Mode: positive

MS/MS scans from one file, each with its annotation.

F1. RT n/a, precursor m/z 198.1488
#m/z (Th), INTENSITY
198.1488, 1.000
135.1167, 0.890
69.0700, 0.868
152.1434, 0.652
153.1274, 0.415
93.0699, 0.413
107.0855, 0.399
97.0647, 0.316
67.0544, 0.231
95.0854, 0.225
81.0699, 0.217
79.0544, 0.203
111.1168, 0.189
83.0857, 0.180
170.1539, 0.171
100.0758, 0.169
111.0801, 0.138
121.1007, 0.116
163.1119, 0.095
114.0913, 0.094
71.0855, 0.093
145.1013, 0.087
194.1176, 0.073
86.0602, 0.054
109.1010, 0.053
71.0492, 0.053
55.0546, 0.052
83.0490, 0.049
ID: Composition C11H20NO2+; not identified further.
Annotated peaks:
- 55.0546 C4H7+
- 67.0544 C5H7+
- 69.0700 C5H9+
- 71.0492 C4H7O+
- 71.0855 C5H11+
- 79.0544 C6H7+
- 81.0699 C6H9+
- 83.0490 C5H7O+
- 83.0857 C6H11+
- 86.0602 C4H8NO+
- 93.0699 C7H9+
- 95.0854 C7H11+
- 97.0647 C6H9O+
- 100.0758 C5H10NO+ (loss of C6H10O)
- 107.0855 C8H11+ (loss of C3H9NO2)
- 109.1010 C8H13+ (loss of C3H7NO2)
- 111.0801 C7H11O+ (loss of C4H9NO)
- 111.1168 C8H15+ (loss of C3H5NO2)
- 114.0913 C6H12NO+ (loss of C5H8O)
- 121.1007 C9H13+ (loss of C2H7NO2)
- 135.1167 C10H15+ (loss of CH5NO2)
- 145.1013 C11H13+ (loss of 2 H2O + NH3)
- 152.1434 C10H18N+ (loss of CH2O2)
- 153.1274 C10H17O+ (loss of CH3NO)
- 163.1119 C11H15O+ (loss of H2O + NH3)
- 170.1539 C10H20NO+ (loss of CO)
- 198.1488 C11H20NO2+ precursor

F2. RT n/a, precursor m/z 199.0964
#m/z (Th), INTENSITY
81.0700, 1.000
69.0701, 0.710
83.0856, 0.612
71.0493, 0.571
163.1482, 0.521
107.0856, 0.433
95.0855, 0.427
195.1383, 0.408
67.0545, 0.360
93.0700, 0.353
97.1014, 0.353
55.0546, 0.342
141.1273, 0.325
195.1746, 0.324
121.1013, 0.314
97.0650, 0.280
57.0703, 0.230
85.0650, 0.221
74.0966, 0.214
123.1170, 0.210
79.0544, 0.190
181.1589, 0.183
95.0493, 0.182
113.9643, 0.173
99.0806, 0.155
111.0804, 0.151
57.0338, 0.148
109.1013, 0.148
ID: Ion C10H15O4+, likely [M+H]+ of C10H14O4; structure open.
Annotated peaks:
- 55.0546 C4H7+
- 57.0338 C3H5O+
- 57.0703 C4H9+
- 67.0545 C5H7+
- 69.0701 C5H9+
- 71.0493 C4H7O+
- 79.0544 C6H7+
- 81.0700 C6H9+
- 83.0856 C6H11+
- 85.0650 C5H9O+
- 93.0700 C7H9+
- 95.0493 C6H7O+
- 95.0855 C7H11+
- 97.0650 C6H9O+
- 97.1014 C7H13+
- 99.0806 C6H11O+
- 107.0856 C8H11+ (loss of C2H4O4)
- 109.1013 C8H13+ (loss of C2H2O4)
- 111.0804 C7H11O+ (loss of C3H4O3)
- 121.1013 C9H13+ (loss of CH2O4)

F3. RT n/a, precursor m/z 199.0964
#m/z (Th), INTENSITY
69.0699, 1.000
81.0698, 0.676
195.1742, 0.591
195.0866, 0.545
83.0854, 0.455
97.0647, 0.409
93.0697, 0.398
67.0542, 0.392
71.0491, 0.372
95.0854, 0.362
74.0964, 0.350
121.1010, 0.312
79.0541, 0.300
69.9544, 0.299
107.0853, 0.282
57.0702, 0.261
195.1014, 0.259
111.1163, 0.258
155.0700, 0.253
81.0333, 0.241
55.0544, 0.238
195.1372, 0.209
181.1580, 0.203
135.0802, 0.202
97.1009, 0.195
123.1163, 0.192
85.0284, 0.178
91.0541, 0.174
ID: Ion C10H15O4+, likely [M+H]+ of C10H14O4; structure open.
Annotated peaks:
- 55.0544 C4H7+
- 57.0702 C4H9+
- 67.0542 C5H7+
- 69.0699 C5H9+
- 71.0491 C4H7O+
- 79.0541 C6H7+
- 81.0333 C5H5O+
- 81.0698 C6H9+
- 83.0854 C6H11+
- 85.0284 C4H5O2+
- 91.0541 C7H7+
- 93.0697 C7H9+
- 95.0854 C7H11+
- 97.0647 C6H9O+
- 97.1009 C7H13+
- 107.0853 C8H11+ (loss of C2H4O4)
- 111.1163 C8H15+ (loss of C2O4)
- 121.1010 C9H13+ (loss of CH2O4)
- 135.0802 C9H11O+ (loss of CH2O2 + H2O)
- 155.0700 C8H11O3+ (loss of C2H4O)

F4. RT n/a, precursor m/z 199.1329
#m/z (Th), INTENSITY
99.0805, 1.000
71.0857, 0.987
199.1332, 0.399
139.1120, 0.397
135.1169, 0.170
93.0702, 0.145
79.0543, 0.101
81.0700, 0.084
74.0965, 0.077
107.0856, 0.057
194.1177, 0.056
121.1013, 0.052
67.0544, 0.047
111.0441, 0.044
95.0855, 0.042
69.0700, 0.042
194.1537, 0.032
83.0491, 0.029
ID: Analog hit: a known compound | CCC(O)C(C)C1CCC(C(C)C(=O)O)O1 | [M+H-H2O]+ | delta -14.0157 | -CH2. (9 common, 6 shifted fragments) That gives C11H19O3+. The formula is firmer than the structure.
Annotated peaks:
- 67.0544 C5H7+
- 69.0700 C5H9+
- 71.0857 C5H11+
- 79.0543 C6H7+
- 81.0700 C6H9+
- 83.0491 C5H7O+
- 93.0702 C7H9+
- 95.0855 C7H11+
- 99.0805 C6H11O+
- 107.0856 C8H11+ (loss of C3H8O3)
- 111.0441 C6H7O2+ (loss of C5H12O)
- 121.1013 C9H13+ (loss of C2H6O3)
- 135.1169 C10H15+ (loss of CH2O2 + H2O)
- 139.1120 C9H15O+ (loss of C2H4O2)
- 199.1332 C11H19O3+ precursor

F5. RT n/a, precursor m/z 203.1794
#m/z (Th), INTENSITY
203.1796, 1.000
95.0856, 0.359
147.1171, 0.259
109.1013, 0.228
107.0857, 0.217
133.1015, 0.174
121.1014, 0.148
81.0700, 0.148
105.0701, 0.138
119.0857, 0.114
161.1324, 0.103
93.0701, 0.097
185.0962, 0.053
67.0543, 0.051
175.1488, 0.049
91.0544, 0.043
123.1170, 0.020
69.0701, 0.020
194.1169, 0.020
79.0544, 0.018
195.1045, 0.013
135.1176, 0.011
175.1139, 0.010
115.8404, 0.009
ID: Composition C15H23+; not identified further.
Annotated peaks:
- 67.0543 C5H7+
- 69.0701 C5H9+
- 79.0544 C6H7+
- 81.0700 C6H9+
- 91.0544 C7H7+
- 93.0701 C7H9+
- 95.0856 C7H11+
- 105.0701 C8H9+ (loss of C7H14)
- 107.0857 C8H11+ (loss of C7H12)
- 109.1013 C8H13+ (loss of C7H10)
- 119.0857 C9H11+ (loss of C6H12)
- 121.1014 C9H13+ (loss of C6H10)
- 123.1170 C9H15+ (loss of C6H8)
- 133.1015 C10H13+ (loss of C5H10)
- 147.1171 C11H15+ (loss of C4H8)
- 161.1324 C12H17+ (loss of C3H6)
- 175.1488 C13H19+ (loss of C2H4)
- 203.1796 C15H23+ precursor

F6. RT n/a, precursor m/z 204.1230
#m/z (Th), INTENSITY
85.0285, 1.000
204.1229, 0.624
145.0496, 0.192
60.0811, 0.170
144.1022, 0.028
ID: Composition C9H18NO4+; not identified further.
Annotated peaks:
- 60.0811 C3H10N+
- 85.0285 C4H5O2+
- 145.0496 C6H9O4+ (loss of C3H9N)
- 204.1229 C9H18NO4+ precursor

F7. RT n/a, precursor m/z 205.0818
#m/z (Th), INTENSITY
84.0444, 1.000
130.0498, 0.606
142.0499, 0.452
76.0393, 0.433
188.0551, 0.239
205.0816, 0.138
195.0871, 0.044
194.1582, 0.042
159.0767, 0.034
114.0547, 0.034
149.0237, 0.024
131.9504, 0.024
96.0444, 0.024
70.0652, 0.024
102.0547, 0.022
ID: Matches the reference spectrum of Glutamylglycine. Formula C7H12N2O5, ion [M+H]+, structure NC(CCC(=O)NCC(=O)O)C(=O)O. Stereochemistry is not determined. Belongs to Organic acids and derivatives / Carboxylic acids and derivatives.
Annotated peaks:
- 76.0393 C2H6NO2+
- 84.0444 C4H6NO+
- 96.0444 C5H6NO+
- 102.0547 C4H8NO2+ from *CCC(N)C(=O)O
- 114.0547 C5H8NO2+ (loss of C2H5NO3)
- 130.0498 C5H8NO3+ (loss of C2H5NO2)
- 142.0499 C6H8NO3+ (loss of CH5NO2)
- 159.0767 C6H11N2O3+ (loss of CH2O2)
- 188.0551 C7H10NO5+ (loss of NH3)
- 205.0816 C7H13N2O5+ precursor

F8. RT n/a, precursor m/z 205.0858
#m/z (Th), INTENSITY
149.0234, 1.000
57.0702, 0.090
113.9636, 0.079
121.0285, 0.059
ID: Composition C12H13O3+; not identified further. Class: Benzene and substituted derivatives.
Annotated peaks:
- 57.0702 C4H9+
- 121.0285 C7H5O2+ (loss of C5H8O)
- 149.0234 C8H5O3+ (loss of C4H8)
